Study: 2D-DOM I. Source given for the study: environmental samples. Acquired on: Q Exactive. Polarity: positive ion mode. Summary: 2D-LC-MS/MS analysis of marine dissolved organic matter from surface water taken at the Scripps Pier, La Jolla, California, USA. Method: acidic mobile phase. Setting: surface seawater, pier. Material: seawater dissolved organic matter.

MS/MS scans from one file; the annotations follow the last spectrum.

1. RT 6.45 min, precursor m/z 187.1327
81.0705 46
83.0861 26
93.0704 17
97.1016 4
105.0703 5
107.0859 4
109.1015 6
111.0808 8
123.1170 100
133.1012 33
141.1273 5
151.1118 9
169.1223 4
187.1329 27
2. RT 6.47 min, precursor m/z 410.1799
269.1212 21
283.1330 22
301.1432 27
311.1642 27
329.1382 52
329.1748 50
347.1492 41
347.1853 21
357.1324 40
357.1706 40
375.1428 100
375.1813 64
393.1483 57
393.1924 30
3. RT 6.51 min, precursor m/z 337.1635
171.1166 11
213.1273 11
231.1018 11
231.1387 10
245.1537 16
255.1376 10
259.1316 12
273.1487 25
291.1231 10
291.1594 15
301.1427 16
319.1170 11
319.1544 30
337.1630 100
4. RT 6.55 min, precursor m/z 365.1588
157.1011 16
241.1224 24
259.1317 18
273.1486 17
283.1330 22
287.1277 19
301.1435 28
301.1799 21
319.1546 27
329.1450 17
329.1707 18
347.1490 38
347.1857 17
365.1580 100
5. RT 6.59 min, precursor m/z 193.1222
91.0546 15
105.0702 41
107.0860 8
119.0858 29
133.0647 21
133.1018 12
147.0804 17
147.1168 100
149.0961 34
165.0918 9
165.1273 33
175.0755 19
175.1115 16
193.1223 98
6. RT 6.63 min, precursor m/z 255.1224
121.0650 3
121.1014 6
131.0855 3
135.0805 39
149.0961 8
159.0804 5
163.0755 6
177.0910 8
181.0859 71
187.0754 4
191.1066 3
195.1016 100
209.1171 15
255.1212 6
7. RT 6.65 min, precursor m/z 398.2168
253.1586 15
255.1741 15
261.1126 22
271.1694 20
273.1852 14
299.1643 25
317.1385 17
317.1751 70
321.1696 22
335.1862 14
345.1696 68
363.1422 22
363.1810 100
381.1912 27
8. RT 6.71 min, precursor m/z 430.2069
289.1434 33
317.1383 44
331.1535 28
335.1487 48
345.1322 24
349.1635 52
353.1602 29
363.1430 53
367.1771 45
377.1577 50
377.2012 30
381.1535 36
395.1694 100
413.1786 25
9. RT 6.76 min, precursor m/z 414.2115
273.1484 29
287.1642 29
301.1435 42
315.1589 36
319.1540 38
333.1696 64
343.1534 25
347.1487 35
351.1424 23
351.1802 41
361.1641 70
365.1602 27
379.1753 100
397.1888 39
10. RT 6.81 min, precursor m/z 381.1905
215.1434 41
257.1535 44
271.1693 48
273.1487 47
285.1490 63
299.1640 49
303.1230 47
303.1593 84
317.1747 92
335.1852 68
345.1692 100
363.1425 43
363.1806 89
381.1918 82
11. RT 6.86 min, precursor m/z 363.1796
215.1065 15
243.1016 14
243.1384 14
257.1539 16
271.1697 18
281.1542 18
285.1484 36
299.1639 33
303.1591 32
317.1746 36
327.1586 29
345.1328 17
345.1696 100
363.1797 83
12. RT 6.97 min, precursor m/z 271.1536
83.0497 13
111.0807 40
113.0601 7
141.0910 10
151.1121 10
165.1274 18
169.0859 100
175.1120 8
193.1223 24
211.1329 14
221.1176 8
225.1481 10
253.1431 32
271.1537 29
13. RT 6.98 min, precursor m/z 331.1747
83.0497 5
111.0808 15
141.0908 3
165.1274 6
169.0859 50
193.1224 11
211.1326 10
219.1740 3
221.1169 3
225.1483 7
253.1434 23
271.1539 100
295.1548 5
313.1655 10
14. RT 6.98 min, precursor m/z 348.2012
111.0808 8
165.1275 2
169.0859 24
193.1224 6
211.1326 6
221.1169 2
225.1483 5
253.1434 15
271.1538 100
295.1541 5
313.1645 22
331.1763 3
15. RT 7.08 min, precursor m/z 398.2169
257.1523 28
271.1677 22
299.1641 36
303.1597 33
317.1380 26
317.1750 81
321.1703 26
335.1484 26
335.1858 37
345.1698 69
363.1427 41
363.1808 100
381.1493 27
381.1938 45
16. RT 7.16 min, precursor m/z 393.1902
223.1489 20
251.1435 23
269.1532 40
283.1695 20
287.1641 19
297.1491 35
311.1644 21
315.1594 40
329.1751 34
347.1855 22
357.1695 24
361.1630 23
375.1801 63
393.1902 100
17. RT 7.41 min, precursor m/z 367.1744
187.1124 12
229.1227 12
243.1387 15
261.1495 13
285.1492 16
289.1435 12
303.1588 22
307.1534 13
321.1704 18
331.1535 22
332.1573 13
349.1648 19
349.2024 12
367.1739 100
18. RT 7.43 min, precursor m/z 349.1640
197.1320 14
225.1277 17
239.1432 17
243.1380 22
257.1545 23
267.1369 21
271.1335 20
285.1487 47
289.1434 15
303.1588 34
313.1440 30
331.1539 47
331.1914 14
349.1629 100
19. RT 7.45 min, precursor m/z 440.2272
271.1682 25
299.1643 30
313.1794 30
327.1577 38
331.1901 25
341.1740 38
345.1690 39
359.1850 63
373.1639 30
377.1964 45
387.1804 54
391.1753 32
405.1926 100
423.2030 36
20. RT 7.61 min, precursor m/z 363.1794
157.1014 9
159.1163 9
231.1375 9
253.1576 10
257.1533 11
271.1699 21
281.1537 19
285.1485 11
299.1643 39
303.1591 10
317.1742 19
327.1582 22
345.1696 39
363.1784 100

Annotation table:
1 (187.1327): Likely formula C10H18O3 ([M+H]+, ion C10H19O3+).
Peaks: m/z 187.1329 C10H19O3+ precursor; m/z 169.1223 C10H17O2+ loss of H2O; m/z 151.1118 C10H15O+ loss of 2 H2O; m/z 141.1273 C9H17O+ loss of CH2O2; m/z 133.1012 C10H13+ loss of 3 H2O; m/z 123.1170 C9H15+ loss of CH2O2 + H2O; m/z 111.0808 C7H11O+ loss of C3H8O2; m/z 109.1015 C8H13+ loss of C2H6O3; m/z 107.0859 C8H11+ loss of C2H8O3; m/z 105.0703 C8H9+ loss of C2H10O3; m/z 97.1016 C7H13+ loss of C3H6O3; m/z 93.0704 C7H9+ loss of C3H10O3; m/z 83.0861 C6H11+; m/z 81.0705 C6H9+
2 (410.1799): Likely formula C20H24O8 ([M+NH4]+, ion C20H28NO8+).
Peaks: m/z 375.1428 C20H23O7+ loss of H2O + NH3; m/z 357.1324 C20H21O6+ loss of 2 H2O + NH3; m/z 347.1492 C19H23O6+ loss of CH5NO2; m/z 329.1382 C19H21O5+ loss of CH7NO3; m/z 301.1432 C18H21O4+; m/z 283.1330 C18H19O3+
3 (337.1635): The ion is C18H25O6+.
Peaks: m/z 337.1630 C18H25O6+ precursor; m/z 319.1544 C18H23O5+ loss of H2O; m/z 301.1427 C18H21O4+ loss of 2 H2O; m/z 291.1594 C17H23O4+ loss of CH2O2; m/z 291.1231 C16H19O5+ loss of C2H6O; m/z 273.1487 C17H21O3+ loss of CH2O2 + H2O; m/z 255.1376 C17H19O2+ loss of CH6O4; m/z 245.1537 C16H21O2+ loss of C2H4O4; m/z 231.1387 C15H19O2+; m/z 231.1018 C14H15O3+; m/z 213.1273 C15H17O+; m/z 171.1166 C13H15+
4 (365.1588): The ion is C19H25O7+.
Peaks: m/z 365.1580 C19H25O7+ precursor; m/z 347.1490 C19H23O6+ loss of H2O; m/z 319.1546 C18H23O5+ loss of CH2O2; m/z 301.1435 C18H21O4+ loss of CH2O2 + H2O; m/z 287.1277 C17H19O4+ loss of C2H6O3; m/z 283.1330 C18H19O3+ loss of CH6O4; m/z 273.1486 C17H21O3+ loss of C2H4O4; m/z 241.1224 C16H17O2+; m/z 157.1011 C12H13+
5 (193.1222): The ion is C12H17O2+. Possibly formed in the source.
Peaks: m/z 193.1223 C12H17O2+ precursor; m/z 175.1115 C12H15O+ loss of H2O; m/z 165.1273 C11H17O+ loss of CO; m/z 165.0918 C10H13O2+ loss of C2H4; m/z 149.0961 C10H13O+ loss of C2H4O; m/z 147.1168 C11H15+ loss of CH2O2; m/z 147.0804 C10H11O+ loss of C2H6O; m/z 133.1018 C10H13+ loss of C2H4O2; m/z 133.0647 C9H9O+ loss of C3H8O; m/z 119.0858 C9H11+ loss of C3H6O2; m/z 107.0860 C8H11+ loss of C4H6O2; m/z 105.0702 C8H9+ loss of C4H8O2; m/z 91.0546 C7H7+
6 (255.1224): Likely formula C13H18O5 ([M+H]+, ion C13H19O5+).
Peaks: m/z 255.1212 C13H19O5+ precursor; m/z 209.1171 C12H17O3+ loss of CH2O2; m/z 195.1016 C11H15O3+ loss of C2H4O2; m/z 187.0754 C12H11O2+ loss of CH8O3; m/z 181.0859 C10H13O3+ loss of C3H6O2; m/z 177.0910 C11H13O2+ loss of C2H6O3; m/z 163.0755 C10H11O2+ loss of C3H8O3; m/z 159.0804 C11H11O+ loss of C2H8O4; m/z 149.0961 C10H13O+; m/z 135.0805 C9H11O+; m/z 121.1014 C9H13+
7 (398.2168): Likely formula C20H28O7 ([M+NH4]+, ion C20H32NO7+).
Peaks: m/z 381.1912 C20H29O7+ loss of NH3; m/z 363.1810 C20H27O6+ loss of H2O + NH3; m/z 345.1696 C20H25O5+ loss of 2 H2O + NH3; m/z 335.1862 C19H27O5+ loss of CH5NO2; m/z 321.1696 C18H25O5+ loss of C2H7NO2; m/z 317.1751 C19H25O4+ loss of CH7NO3; m/z 317.1385 C18H21O5+ loss of C2H11NO2; m/z 299.1643 C19H23O3+ loss of CH9NO4; m/z 273.1852 C18H25O2+; m/z 271.1694 C18H23O2+; m/z 255.1741 C18H23O+; m/z 253.1586 C18H21O+
8 (430.2069): Likely formula C20H28O9 ([M+NH4]+, ion C20H32NO9+).
Peaks: m/z 395.1694 C20H27O8+ loss of H2O + NH3; m/z 381.1535 C19H25O8+ loss of CH7NO; m/z 363.1430 C19H23O7+ loss of CH9NO2; m/z 353.1602 C18H25O7+ loss of C2H7NO2; m/z 335.1487 C18H23O6+ loss of C2H9NO3; m/z 331.1535 C19H23O5+ loss of CH9NO4; m/z 317.1383 C18H21O5+; m/z 289.1434 C17H21O4+
9 (414.2115): Likely formula C20H28O8 ([M+NH4]+, ion C20H32NO8+).
Peaks: m/z 379.1753 C20H27O7+ loss of H2O + NH3; m/z 365.1602 C19H25O7+ loss of CH7NO; m/z 361.1641 C20H25O6+ loss of 2 H2O + NH3; m/z 351.1802 C19H27O6+ loss of CH5NO2; m/z 347.1487 C19H23O6+ loss of CH9NO2; m/z 343.1534 C20H23O5+ loss of H9NO3; m/z 333.1696 C19H25O5+ loss of CH7NO3; m/z 319.1540 C18H23O5+ loss of C2H9NO3; m/z 315.1589 C19H23O4+ loss of CH9NO4; m/z 301.1435 C18H21O4+; m/z 287.1642 C18H23O3+; m/z 273.1484 C17H21O3+
10 (381.1905): Likely formula C20H28O7 ([M+H]+, ion C20H29O7+).
Peaks: m/z 381.1918 C20H29O7+ precursor; m/z 363.1806 C20H27O6+ loss of H2O; m/z 345.1692 C20H25O5+ loss of 2 H2O; m/z 335.1852 C19H27O5+ loss of CH2O2; m/z 317.1747 C19H25O4+ loss of CH2O2 + H2O; m/z 303.1593 C18H23O4+ loss of C2H6O3; m/z 303.1230 C17H19O5+ loss of C3H10O2; m/z 299.1640 C19H23O3+ loss of CH6O4; m/z 285.1490 C18H21O3+ loss of C2H8O4; m/z 273.1487 C17H21O3+; m/z 271.1693 C18H23O2+; m/z 257.1535 C17H21O2+; m/z 215.1434 C15H19O+
11 (363.1796): The ion is C20H27O6+.
Peaks: m/z 363.1797 C20H27O6+ precursor; m/z 345.1696 C20H25O5+ loss of H2O; m/z 327.1586 C20H23O4+ loss of 2 H2O; m/z 317.1746 C19H25O4+ loss of CH2O2; m/z 303.1591 C18H23O4+ loss of C2H4O2; m/z 299.1639 C19H23O3+ loss of CH2O2 + H2O; m/z 285.1484 C18H21O3+ loss of C2H6O3; m/z 281.1542 C19H21O2+ loss of CH6O4; m/z 271.1697 C18H23O2+ loss of C2H4O4; m/z 257.1539 C17H21O2+; m/z 243.1384 C16H19O2+; m/z 243.1016 C15H15O3+; m/z 215.1065 C14H15O2+
12 (271.1536): The ion is C14H23O5+. May be an in-source fragment of 13.
Peaks: m/z 271.1537 C14H23O5+ precursor; m/z 253.1431 C14H21O4+ loss of H2O; m/z 225.1481 C13H21O3+ loss of CH2O2; m/z 221.1176 C13H17O3+ loss of CH6O2; m/z 211.1329 C12H19O3+ loss of C2H4O2; m/z 193.1223 C12H17O2+ loss of C2H6O3; m/z 175.1120 C12H15O+ loss of C2H8O4; m/z 169.0859 C9H13O3+; m/z 165.1274 C11H17O+; m/z 151.1121 C10H15O+; m/z 141.0910 C8H13O2+; m/z 113.0601 C6H9O2+; m/z 111.0807 C7H11O+; m/z 83.0497 C5H7O+
13 (331.1747): Best ion formula, uncertain: C16H27O7+.
Peaks: m/z 313.1655 C16H25O6+ loss of H2O; m/z 295.1548 C16H23O5+ loss of 2 H2O; m/z 271.1539 C14H23O5+ loss of C2H4O2; m/z 253.1434 C14H21O4+ loss of C2H6O3; m/z 225.1483 C13H21O3+; m/z 211.1326 C12H19O3+; m/z 193.1224 C12H17O2+; m/z 169.0859 C9H13O3+; m/z 165.1274 C11H17O+; m/z 111.0808 C7H11O+; m/z 83.0497 C5H7O+
14 (348.2012): The ion is C16H30NO7+.
Peaks: m/z 313.1645 C16H25O6+ loss of H2O + NH3; m/z 295.1541 C16H23O5+ loss of 2 H2O + NH3; m/z 271.1538 C14H23O5+ loss of C2H7NO2; m/z 253.1434 C14H21O4+ loss of C2H9NO3; m/z 225.1483 C13H21O3+; m/z 211.1326 C12H19O3+; m/z 169.0859 C9H13O3+; m/z 111.0808 C7H11O+
15 (398.2169): Likely formula C20H28O7 ([M+NH4]+, ion C20H32NO7+).
Peaks: m/z 363.1808 C20H27O6+ loss of H2O + NH3; m/z 345.1698 C20H25O5+ loss of 2 H2O + NH3; m/z 335.1858 C19H27O5+ loss of CH5NO2; m/z 335.1484 C18H23O6+ loss of C2H9NO; m/z 321.1703 C18H25O5+ loss of C2H7NO2; m/z 317.1750 C19H25O4+ loss of CH7NO3; m/z 317.1380 C18H21O5+ loss of C2H11NO2; m/z 303.1597 C18H23O4+ loss of C2H9NO3; m/z 299.1641 C19H23O3+ loss of CH9NO4
16 (393.1902): Likely formula C21H28O7 ([M+H]+, ion C21H29O7+).
Peaks: m/z 393.1902 C21H29O7+ precursor; m/z 375.1801 C21H27O6+ loss of H2O; m/z 357.1695 C21H25O5+ loss of 2 H2O; m/z 347.1855 C20H27O5+ loss of CH2O2; m/z 329.1751 C20H25O4+ loss of CH2O2 + H2O; m/z 315.1594 C19H23O4+ loss of C2H6O3; m/z 311.1644 C20H23O3+ loss of CH6O4; m/z 297.1491 C19H21O3+ loss of C2H8O4; m/z 287.1641 C18H23O3+; m/z 283.1695 C19H23O2+; m/z 269.1532 C18H21O2+; m/z 251.1435 C18H19O+; m/z 223.1489 C17H19+
17 (367.1744): Likely formula C19H26O7 ([M+H]+, ion C19H27O7+).
Peaks: m/z 367.1739 C19H27O7+ precursor; m/z 349.1648 C19H25O6+ loss of H2O; m/z 331.1535 C19H23O5+ loss of 2 H2O; m/z 321.1704 C18H25O5+ loss of CH2O2; m/z 307.1534 C17H23O5+ loss of C2H4O2; m/z 303.1588 C18H23O4+ loss of CH2O2 + H2O; m/z 289.1435 C17H21O4+ loss of C2H6O3; m/z 285.1492 C18H21O3+ loss of CH6O4; m/z 261.1495 C16H21O3+; m/z 243.1387 C16H19O2+; m/z 229.1227 C15H17O2+; m/z 187.1124 C13H15O+
18 (349.1640): The ion is C19H25O6+.
Peaks: m/z 349.1629 C19H25O6+ precursor; m/z 331.1539 C19H23O5+ loss of H2O; m/z 313.1440 C19H21O4+ loss of 2 H2O; m/z 303.1588 C18H23O4+ loss of CH2O2; m/z 289.1434 C17H21O4+ loss of C2H4O2; m/z 285.1487 C18H21O3+ loss of CH2O2 + H2O; m/z 271.1335 C17H19O3+ loss of C2H6O3; m/z 257.1545 C17H21O2+ loss of C2H4O4; m/z 243.1380 C16H19O2+; m/z 239.1432 C17H19O+; m/z 225.1277 C16H17O+; m/z 197.1320 C15H17+
19 (440.2272): Likely formula C22H30O8 ([M+NH4]+, ion C22H34NO8+).
Peaks: m/z 423.2030 C22H31O8+ loss of NH3; m/z 405.1926 C22H29O7+ loss of H2O + NH3; m/z 391.1753 C21H27O7+ loss of CH7NO; m/z 387.1804 C22H27O6+ loss of 2 H2O + NH3; m/z 377.1964 C21H29O6+ loss of CH5NO2; m/z 373.1639 C21H25O6+ loss of CH9NO2; m/z 359.1850 C21H27O5+ loss of CH7NO3; m/z 345.1690 C20H25O5+ loss of C2H9NO3; m/z 341.1740 C21H25O4+ loss of CH9NO4; m/z 331.1901 C20H27O4+; m/z 313.1794 C20H25O3+; m/z 299.1643 C19H23O3+
20 (363.1794): The ion is C20H27O6+.
Peaks: m/z 363.1784 C20H27O6+ precursor; m/z 345.1696 C20H25O5+ loss of H2O; m/z 327.1582 C20H23O4+ loss of 2 H2O; m/z 317.1742 C19H25O4+ loss of CH2O2; m/z 303.1591 C18H23O4+ loss of C2H4O2; m/z 299.1643 C19H23O3+ loss of CH2O2 + H2O; m/z 285.1485 C18H21O3+ loss of C2H6O3; m/z 281.1537 C19H21O2+ loss of CH6O4; m/z 271.1699 C18H23O2+ loss of C2H4O4; m/z 257.1533 C17H21O2+; m/z 231.1375 C15H19O2+; m/z 159.1163 C12H15+; m/z 157.1014 C12H13+
